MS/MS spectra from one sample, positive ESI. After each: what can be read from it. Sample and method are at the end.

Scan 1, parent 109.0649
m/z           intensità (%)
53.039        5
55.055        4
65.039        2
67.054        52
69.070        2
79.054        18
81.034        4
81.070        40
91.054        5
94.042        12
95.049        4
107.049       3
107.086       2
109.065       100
Composition C7H9O+; not identified further. Retention 699 s.
Annotated peaks: 53.039 C4H5+ (loss of C3H4O); 55.055 C4H7+ (loss of C3H2O); 67.054 C5H7+ (loss of C2H2O); 79.054 C6H7+ (loss of CH2O); 81.034 C5H5O+ (loss of C2H4); 81.070 C6H9+ (loss of CO); 91.054 C7H7+ (loss of H2O); 94.042 C6H6O+•; 95.049 C6H7O+ (loss of CH2); 109.065 C7H9O+ precursor

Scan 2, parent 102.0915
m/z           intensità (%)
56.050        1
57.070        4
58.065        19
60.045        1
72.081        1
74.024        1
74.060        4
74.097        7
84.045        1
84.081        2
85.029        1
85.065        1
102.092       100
Composition C5H12NO+; not identified further. Retention 699 s.
Annotated peaks: 56.050 C3H6N+ (loss of C2H6O); 57.070 C4H9+ (loss of CH3NO); 58.065 C3H8N+ (loss of C2H4O); 60.045 C2H6NO+ (loss of C3H6); 72.081 C4H10N+ (loss of CH2O); 74.060 C3H8NO+ (loss of C2H4); 74.097 C4H12N+ (loss of CO); 84.081 C5H10N+ (loss of H2O); 85.065 C5H9O+ (loss of NH3); 102.092 C5H12NO+ precursor

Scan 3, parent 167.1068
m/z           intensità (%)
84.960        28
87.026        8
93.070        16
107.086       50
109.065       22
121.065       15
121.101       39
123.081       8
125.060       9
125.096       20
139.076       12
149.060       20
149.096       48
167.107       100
Composition C10H15O2+; not identified further. Retention 700 s.
Annotated peaks: 93.070 C7H9+ (loss of C3H6O2); 107.086 C8H11+ (loss of C2H4O2); 109.065 C7H9O+ (loss of C3H6O); 121.065 C8H9O+ (loss of C2H6O); 121.101 C9H13+ (loss of CH2O2); 123.081 C8H11O+ (loss of C2H4O); 125.060 C7H9O2+ (loss of C3H6); 125.096 C8H13O+ (loss of C2H2O); 139.076 C8H11O2+ (loss of C2H4); 149.096 C10H13O+ (loss of H2O); 167.107 C10H15O2+ precursor

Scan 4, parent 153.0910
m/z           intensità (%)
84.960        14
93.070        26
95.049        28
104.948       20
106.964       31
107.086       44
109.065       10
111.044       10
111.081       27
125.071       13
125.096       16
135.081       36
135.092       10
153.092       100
Composition C9H13O2+; not identified further. Retention 700 s.
Annotated peaks: 93.070 C7H9+ (loss of C2H4O2); 95.049 C6H7O+ (loss of C3H6O); 107.086 C8H11+ (loss of CH2O2); 109.065 C7H9O+ (loss of C2H4O); 111.044 C6H7O2+ (loss of C3H6); 111.081 C7H11O+ (loss of C2H2O); 125.096 C8H13O+ (loss of CO); 135.081 C9H11O+ (loss of H2O); 153.092 C9H13O2+ precursor

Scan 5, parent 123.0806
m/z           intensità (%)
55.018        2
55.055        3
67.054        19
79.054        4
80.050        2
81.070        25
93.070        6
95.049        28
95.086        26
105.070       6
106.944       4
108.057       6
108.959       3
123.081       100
Composition C8H11O+; not identified further. Retention 700 s.
Annotated peaks: 55.018 C3H3O+ (loss of C5H8); 55.055 C4H7+ (loss of C4H4O); 67.054 C5H7+ (loss of C3H4O); 79.054 C6H7+ (loss of C2H4O); 81.070 C6H9+ (loss of C2H2O); 93.070 C7H9+ (loss of CH2O); 95.049 C6H7O+ (loss of C2H4); 95.086 C7H11+ (loss of CO); 105.070 C8H9+ (loss of H2O); 108.057 C7H8O+•; 123.081 C8H11O+ precursor

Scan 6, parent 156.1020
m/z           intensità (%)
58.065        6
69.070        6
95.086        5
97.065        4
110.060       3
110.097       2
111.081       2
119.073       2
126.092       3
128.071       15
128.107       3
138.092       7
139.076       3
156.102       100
Composition C8H14NO2+; not identified further. Retention 704 s.
Annotated peaks: 58.065 C3H8N+ (loss of C5H6O2); 69.070 C5H9+ (loss of C3H5NO2); 95.086 C7H11+ (loss of CH3NO2); 97.065 C6H9O+ (loss of C2H5NO); 110.060 C6H8NO+ (loss of C2H6O); 110.097 C7H12N+ (loss of CH2O2); 111.081 C7H11O+ (loss of CH3NO); 119.073 C8H9N+•; 126.092 C7H12NO+ (loss of CH2O); 128.071 C6H10NO2+ (loss of C2H4); 128.107 C7H14NO+ (loss of CO); 138.092 C8H12NO+ (loss of H2O); 139.076 C8H11O2+ (loss of NH3); 156.102 C8H14NO2+ precursor

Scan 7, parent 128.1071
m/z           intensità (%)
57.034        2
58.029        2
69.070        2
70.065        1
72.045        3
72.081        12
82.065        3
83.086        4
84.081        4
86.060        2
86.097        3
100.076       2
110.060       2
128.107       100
Composition C7H14NO+; not identified further. Retention 705 s.
Annotated peaks: 57.034 C3H5O+ (loss of C4H9N); 58.029 C2H4NO+ (loss of C5H10); 69.070 C5H9+ (loss of C2H5NO); 70.065 C4H8N+ (loss of C3H6O); 72.045 C3H6NO+ (loss of C4H8); 72.081 C4H10N+ (loss of C3H4O); 82.065 C5H8N+ (loss of C2H6O); 83.086 C6H11+ (loss of CH3NO); 84.081 C5H10N+ (loss of C2H4O); 86.060 C4H8NO+ (loss of C3H6); 86.097 C5H12N+ (loss of C2H2O); 100.076 C5H10NO+ (loss of C2H4); 128.107 C7H14NO+ precursor

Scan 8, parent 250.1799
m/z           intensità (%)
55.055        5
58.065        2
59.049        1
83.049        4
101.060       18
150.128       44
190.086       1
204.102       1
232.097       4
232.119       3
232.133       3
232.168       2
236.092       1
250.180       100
Composition C15H24NO2+; not identified further. Retention 706 s.
Annotated peaks: 55.055 C4H7+; 83.049 C5H7O+; 101.060 C5H9O2+; 150.128 C10H16N+; 250.180 C15H24NO2+ precursor

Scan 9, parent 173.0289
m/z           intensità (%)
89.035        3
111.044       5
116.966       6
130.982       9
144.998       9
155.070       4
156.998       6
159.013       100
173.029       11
Unknown. Retention 707 s.

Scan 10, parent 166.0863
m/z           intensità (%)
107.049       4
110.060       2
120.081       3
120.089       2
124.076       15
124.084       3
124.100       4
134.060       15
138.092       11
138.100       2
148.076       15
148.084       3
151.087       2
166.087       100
Likely formula C9H11NO2 ([M+H]+, ion C9H12NO2+). Retention 707 s.
Annotated peaks: 107.049 C7H7O+ (loss of C2H5NO); 110.060 C6H8NO+ (loss of C3H4O); 120.081 C8H10N+ (loss of CH2O2); 124.076 C7H10NO+ (loss of C2H2O); 134.060 C8H8NO+ (loss of CH4O); 138.092 C8H12NO+ (loss of CO); 148.076 C9H10NO+ (loss of H2O); 166.087 C9H12NO2+ precursor
Candidates for C9H11NO2 [M+H]+, with the chance of each: O=C1CCC2=C(CCCC2=O)N1 (15%); 5,6,7,8-tetrahydro-1H-quinoline-2,4-dione, O=C1CC(=O)C2=C(CCCC2)N1 (4%); Phenylalanine, NC(Cc1ccccc1)C(=O)O (3%); other (78%)

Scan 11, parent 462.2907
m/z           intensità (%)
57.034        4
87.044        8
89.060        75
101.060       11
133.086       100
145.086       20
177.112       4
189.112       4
Likely formula C19H40O11 ([M+NH4]+, ion C19H44NO11+). Class: Glycerolipids. Retention 707 s.
Annotated peaks: 87.044 C4H7O2+; 89.060 C4H9O2+; 101.060 C5H9O2+; 133.086 C6H13O3+; 145.086 C7H13O3+
Candidates for C19H40O11 [M+NH4]+, with the chance of each: OCCOCCOCCOCCOCC(O)COCCOCCOCCOCCO (in silico) (6%); OCCOCCOCCOCCOCCOCC(O)COCCOCCOCCO (in silico) (5%); other (89%)

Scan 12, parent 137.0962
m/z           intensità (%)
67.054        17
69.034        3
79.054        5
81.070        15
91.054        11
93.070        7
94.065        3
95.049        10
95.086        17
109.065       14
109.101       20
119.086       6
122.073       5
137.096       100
Composition C9H13O+; not identified further. Retention 708 s.
Annotated peaks: 67.054 C5H7+ (loss of C4H6O); 69.034 C4H5O+ (loss of C5H8); 79.054 C6H7+ (loss of C3H6O); 81.070 C6H9+ (loss of C3H4O); 91.054 C7H7+ (loss of C2H6O); 93.070 C7H9+ (loss of C2H4O); 95.049 C6H7O+ (loss of C3H6); 95.086 C7H11+ (loss of C2H2O); 109.065 C7H9O+ (loss of C2H4); 109.101 C8H13+ (loss of CO); 119.086 C9H11+ (loss of H2O); 122.073 C8H10O+•; 137.096 C9H13O+ precursor

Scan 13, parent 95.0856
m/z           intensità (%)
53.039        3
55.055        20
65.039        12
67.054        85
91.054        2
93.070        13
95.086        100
Composition C7H11+; not identified further. Possibly an in-source product of scan 12. Retention 709 s.
Annotated peaks: 55.055 C4H7+ (loss of C3H4); 65.039 C5H5+ (loss of C2H6); 67.054 C5H7+ (loss of C2H4); 95.086 C7H11+ precursor

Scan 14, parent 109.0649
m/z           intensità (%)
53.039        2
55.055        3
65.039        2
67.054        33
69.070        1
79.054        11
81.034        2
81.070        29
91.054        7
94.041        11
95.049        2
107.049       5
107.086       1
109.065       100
Composition C7H9O+; not identified further. Retention 711 s.
Annotated peaks: 53.039 C4H5+ (loss of C3H4O); 55.055 C4H7+ (loss of C3H2O); 65.039 C5H5+ (loss of C2H4O); 67.054 C5H7+ (loss of C2H2O); 79.054 C6H7+ (loss of CH2O); 81.034 C5H5O+ (loss of C2H4); 81.070 C6H9+ (loss of CO); 91.054 C7H7+ (loss of H2O); 94.041 C6H6O+•; 95.049 C6H7O+ (loss of CH2); 109.065 C7H9O+ precursor

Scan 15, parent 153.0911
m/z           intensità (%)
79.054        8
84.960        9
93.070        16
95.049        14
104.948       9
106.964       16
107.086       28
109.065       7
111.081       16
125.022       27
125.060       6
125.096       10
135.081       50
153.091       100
Composition C9H13O2+; not identified further. Retention 711 s.
Annotated peaks: 79.054 C6H7+ (loss of C3H6O2); 93.070 C7H9+ (loss of C2H4O2); 95.049 C6H7O+ (loss of C3H6O); 107.086 C8H11+ (loss of CH2O2); 109.065 C7H9O+ (loss of C2H4O); 111.081 C7H11O+ (loss of C2H2O); 125.060 C7H9O2+ (loss of C2H4); 125.096 C8H13O+ (loss of CO); 135.081 C9H11O+ (loss of H2O); 153.091 C9H13O2+ precursor

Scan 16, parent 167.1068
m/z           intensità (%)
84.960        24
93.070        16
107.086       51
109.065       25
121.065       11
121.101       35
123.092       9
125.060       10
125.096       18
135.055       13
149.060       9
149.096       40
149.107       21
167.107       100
Composition C10H15O2+; not identified further. Retention 711 s.
Annotated peaks: 93.070 C7H9+ (loss of C3H6O2); 107.086 C8H11+ (loss of C2H4O2); 109.065 C7H9O+ (loss of C3H6O); 121.065 C8H9O+ (loss of C2H6O); 121.101 C9H13+ (loss of CH2O2); 125.060 C7H9O2+ (loss of C3H6); 125.096 C8H13O+ (loss of C2H2O); 149.096 C10H13O+ (loss of H2O); 167.107 C10H15O2+ precursor

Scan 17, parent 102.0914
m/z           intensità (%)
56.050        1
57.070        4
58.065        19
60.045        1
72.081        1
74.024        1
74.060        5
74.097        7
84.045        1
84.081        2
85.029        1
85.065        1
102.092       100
Composition C5H12NO+; not identified further. Retention 712 s.
Annotated peaks: 56.050 C3H6N+ (loss of C2H6O); 57.070 C4H9+ (loss of CH3NO); 58.065 C3H8N+ (loss of C2H4O); 60.045 C2H6NO+ (loss of C3H6); 72.081 C4H10N+ (loss of CH2O); 74.060 C3H8NO+ (loss of C2H4); 74.097 C4H12N+ (loss of CO); 84.081 C5H10N+ (loss of H2O); 85.065 C5H9O+ (loss of NH3); 102.092 C5H12NO+ precursor

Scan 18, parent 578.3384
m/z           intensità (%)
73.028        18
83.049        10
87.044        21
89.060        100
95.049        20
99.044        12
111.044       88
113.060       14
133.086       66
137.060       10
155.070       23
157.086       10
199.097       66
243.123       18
Likely formula C24H48O14 ([M+NH4]+, ion C24H52NO14+). Retention 714 s.
Annotated peaks: 73.028 C3H5O2+; 83.049 C5H7O+; 87.044 C4H7O2+; 89.060 C4H9O2+; 95.049 C6H7O+; 99.044 C5H7O2+; 111.044 C6H7O2+; 113.060 C6H9O2+; 133.086 C6H13O3+; 137.060 C8H9O2+; 155.070 C8H11O3+; 157.086 C8H13O3+; 199.097 C10H15O4+; 243.123 C12H19O5+

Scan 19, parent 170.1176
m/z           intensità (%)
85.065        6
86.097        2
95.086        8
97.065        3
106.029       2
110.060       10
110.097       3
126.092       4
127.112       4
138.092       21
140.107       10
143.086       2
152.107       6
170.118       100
Composition C9H16NO2+; not identified further. Retention 714 s.
Annotated peaks: 85.065 C5H9O+ (loss of C4H7NO); 86.097 C5H12N+ (loss of C4H4O2); 95.086 C7H11+ (loss of C2H5NO2); 97.065 C6H9O+ (loss of C3H7NO); 110.060 C6H8NO+ (loss of C3H8O); 110.097 C7H12N+ (loss of C2H4O2); 126.092 C7H12NO+ (loss of C2H4O); 127.112 C8H15O+ (loss of HNCO); 138.092 C8H12NO+ (loss of CH4O); 140.107 C8H14NO+ (loss of CH2O); 152.107 C9H14NO+ (loss of H2O); 170.118 C9H16NO2+ precursor

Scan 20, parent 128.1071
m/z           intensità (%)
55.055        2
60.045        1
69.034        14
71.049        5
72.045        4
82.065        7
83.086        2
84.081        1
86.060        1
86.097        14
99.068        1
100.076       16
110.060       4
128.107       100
Composition C7H14NO+; not identified further. Retention 718 s.
Annotated peaks: 55.055 C4H7+ (loss of C3H7NO); 60.045 C2H6NO+ (loss of C5H8); 69.034 C4H5O+ (loss of C3H9N); 71.049 C4H7O+ (loss of C3H7N); 72.045 C3H6NO+ (loss of C4H8); 82.065 C5H8N+ (loss of C2H6O); 83.086 C6H11+ (loss of CH3NO); 84.081 C5H10N+ (loss of C2H4O); 86.060 C4H8NO+ (loss of C3H6); 86.097 C5H12N+ (loss of C2H2O); 100.076 C5H10NO+ (loss of C2H4); 128.107 C7H14NO+ precursor

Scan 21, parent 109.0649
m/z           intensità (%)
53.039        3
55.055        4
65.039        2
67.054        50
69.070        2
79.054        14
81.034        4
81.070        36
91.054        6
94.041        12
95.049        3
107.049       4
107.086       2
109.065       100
Composition C7H9O+; not identified further. Retention 722 s.
Annotated peaks: 53.039 C4H5+ (loss of C3H4O); 55.055 C4H7+ (loss of C3H2O); 67.054 C5H7+ (loss of C2H2O); 79.054 C6H7+ (loss of CH2O); 81.034 C5H5O+ (loss of C2H4); 81.070 C6H9+ (loss of CO); 91.054 C7H7+ (loss of H2O); 94.041 C6H6O+•; 95.049 C6H7O+ (loss of CH2); 109.065 C7H9O+ precursor

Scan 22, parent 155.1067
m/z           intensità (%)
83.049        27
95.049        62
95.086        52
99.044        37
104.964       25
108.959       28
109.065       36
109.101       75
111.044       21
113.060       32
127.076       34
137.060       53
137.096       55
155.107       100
Likely formula C9H14O2 ([M+H]+, ion C9H15O2+). Retention 722 s.
Annotated peaks: 83.049 C5H7O+ (loss of C4H8O); 95.049 C6H7O+ (loss of C3H8O); 95.086 C7H11+ (loss of C2H4O2); 99.044 C5H7O2+ (loss of C4H8); 109.065 C7H9O+ (loss of C2H6O); 109.101 C8H13+ (loss of CH2O2); 111.044 C6H7O2+ (loss of C3H8); 113.060 C6H9O2+ (loss of C3H6); 127.076 C7H11O2+ (loss of C2H4); 137.096 C9H13O+ (loss of H2O); 155.107 C9H15O2+ precursor
Candidates for C9H14O2 [M+H]+, with the chance of each: 5-pentyl-3H-furan-2-one, CCCCCC1=CCC(=O)O1 (14%); other (86%)

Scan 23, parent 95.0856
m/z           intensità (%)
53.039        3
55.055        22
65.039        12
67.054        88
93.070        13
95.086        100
Composition C7H11+; not identified further. Retention 723 s.
Annotated peaks: 55.055 C4H7+ (loss of C3H4); 65.039 C5H5+ (loss of C2H6); 67.054 C5H7+ (loss of C2H4); 95.086 C7H11+ precursor

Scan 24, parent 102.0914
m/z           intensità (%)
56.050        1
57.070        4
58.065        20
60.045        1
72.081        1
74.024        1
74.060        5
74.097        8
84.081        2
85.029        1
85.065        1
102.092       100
Composition C5H12NO+; not identified further. Retention 723 s.
Annotated peaks: 56.050 C3H6N+ (loss of C2H6O); 57.070 C4H9+ (loss of CH3NO); 58.065 C3H8N+ (loss of C2H4O); 60.045 C2H6NO+ (loss of C3H6); 72.081 C4H10N+ (loss of CH2O); 74.060 C3H8NO+ (loss of C2H4); 74.097 C4H12N+ (loss of CO); 84.081 C5H10N+ (loss of H2O); 85.065 C5H9O+ (loss of NH3); 102.092 C5H12NO+ precursor

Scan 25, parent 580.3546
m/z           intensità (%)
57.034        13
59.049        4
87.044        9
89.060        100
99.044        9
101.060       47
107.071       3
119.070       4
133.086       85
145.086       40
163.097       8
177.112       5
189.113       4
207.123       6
Likely formula C24H50O14 ([M+NH4]+, ion C24H54NO14+). Retention 725 s.
Annotated peaks: 57.034 C3H5O+; 59.049 C3H7O+; 87.044 C4H7O2+; 89.060 C4H9O2+; 99.044 C5H7O2+; 101.060 C5H9O2+; 133.086 C6H13O3+; 145.086 C7H13O3+; 163.097 C7H15O4+; 177.112 C8H17O4+; 189.113 C9H17O4+; 207.123 C9H19O5+
Candidates for C24H50O14 [M+NH4]+, with the chance of each: OCCOCCOCCOCCOCC(O)COCCOCC(O)COCCOCCOCCOCCO (in silico) (12%); other (88%)

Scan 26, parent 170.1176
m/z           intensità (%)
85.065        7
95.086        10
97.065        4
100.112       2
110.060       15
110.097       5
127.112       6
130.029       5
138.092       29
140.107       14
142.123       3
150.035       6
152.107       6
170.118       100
Composition C9H16NO2+; not identified further. Retention 725 s.
Annotated peaks: 85.065 C5H9O+ (loss of C4H7NO); 95.086 C7H11+ (loss of C2H5NO2); 97.065 C6H9O+ (loss of C3H7NO); 100.112 C6H14N+ (loss of C3H2O2); 110.060 C6H8NO+ (loss of C3H8O); 110.097 C7H12N+ (loss of C2H4O2); 127.112 C8H15O+ (loss of HNCO); 138.092 C8H12NO+ (loss of CH4O); 140.107 C8H14NO+ (loss of CH2O); 142.123 C8H16NO+ (loss of CO); 152.107 C9H14NO+ (loss of H2O); 170.118 C9H16NO2+ precursor

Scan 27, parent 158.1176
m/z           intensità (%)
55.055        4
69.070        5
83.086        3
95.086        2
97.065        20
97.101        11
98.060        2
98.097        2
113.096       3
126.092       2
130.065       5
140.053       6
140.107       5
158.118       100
Likely formula C8H15NO2 ([M+H]+, ion C8H16NO2+). Retention 728 s.
Annotated peaks: 55.055 C4H7+; 69.070 C5H9+ (loss of C3H7NO2); 83.086 C6H11+ (loss of C2H5NO2); 95.086 C7H11+ (loss of CH5NO2); 97.065 C6H9O+ (loss of C2H7NO); 97.101 C7H13+ (loss of CH3NO2); 98.060 C5H8NO+ (loss of C3H8O); 98.097 C6H12N+ (loss of C2H4O2); 113.096 C7H13O+ (loss of CH3NO); 126.092 C7H12NO+ (loss of CH4O); 140.107 C8H14NO+ (loss of H2O); 158.118 C8H16NO2+ precursor

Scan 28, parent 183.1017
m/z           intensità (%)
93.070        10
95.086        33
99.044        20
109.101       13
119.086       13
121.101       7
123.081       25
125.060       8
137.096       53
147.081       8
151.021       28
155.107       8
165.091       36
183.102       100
No annotation. Retention 729 s.

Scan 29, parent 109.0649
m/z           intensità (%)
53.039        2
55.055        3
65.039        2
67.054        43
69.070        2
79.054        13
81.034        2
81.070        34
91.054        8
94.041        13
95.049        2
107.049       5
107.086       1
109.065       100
Composition C7H9O+; not identified further. Retention 733 s.
Annotated peaks: 53.039 C4H5+ (loss of C3H4O); 55.055 C4H7+ (loss of C3H2O); 65.039 C5H5+ (loss of C2H4O); 67.054 C5H7+ (loss of C2H2O); 79.054 C6H7+ (loss of CH2O); 81.034 C5H5O+ (loss of C2H4); 81.070 C6H9+ (loss of CO); 91.054 C7H7+ (loss of H2O); 94.041 C6H6O+•; 95.049 C6H7O+ (loss of CH2); 109.065 C7H9O+ precursor

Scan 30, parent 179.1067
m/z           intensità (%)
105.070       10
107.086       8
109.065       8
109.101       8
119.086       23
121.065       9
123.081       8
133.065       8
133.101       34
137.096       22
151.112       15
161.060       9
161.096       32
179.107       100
Composition C11H15O2+; not identified further. Retention 733 s.
Annotated peaks: 105.070 C8H9+ (loss of C3H6O2); 107.086 C8H11+ (loss of C3H4O2); 109.065 C7H9O+ (loss of C4H6O); 109.101 C8H13+ (loss of C3H2O2); 119.086 C9H11+ (loss of C2H4O2); 121.065 C8H9O+ (loss of C3H6O); 123.081 C8H11O+ (loss of C3H4O); 133.065 C9H9O+ (loss of C2H6O); 133.101 C10H13+ (loss of CH2O2); 137.096 C9H13O+ (loss of C2H2O); 151.112 C10H15O+ (loss of CO); 161.096 C11H13O+ (loss of H2O); 179.107 C11H15O2+ precursor

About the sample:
Instrument: Q Exactive HF
Preparation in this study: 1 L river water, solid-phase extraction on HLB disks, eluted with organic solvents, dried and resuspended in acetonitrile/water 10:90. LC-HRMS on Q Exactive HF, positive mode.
This injection: setting: river, Luxembourg monitoring; extract: solid-phase extraction (HLB disk), acetonitrile/water 10:90; method: LC-HRMS Q Exactive HF, positive mode; material: river surface water
Project: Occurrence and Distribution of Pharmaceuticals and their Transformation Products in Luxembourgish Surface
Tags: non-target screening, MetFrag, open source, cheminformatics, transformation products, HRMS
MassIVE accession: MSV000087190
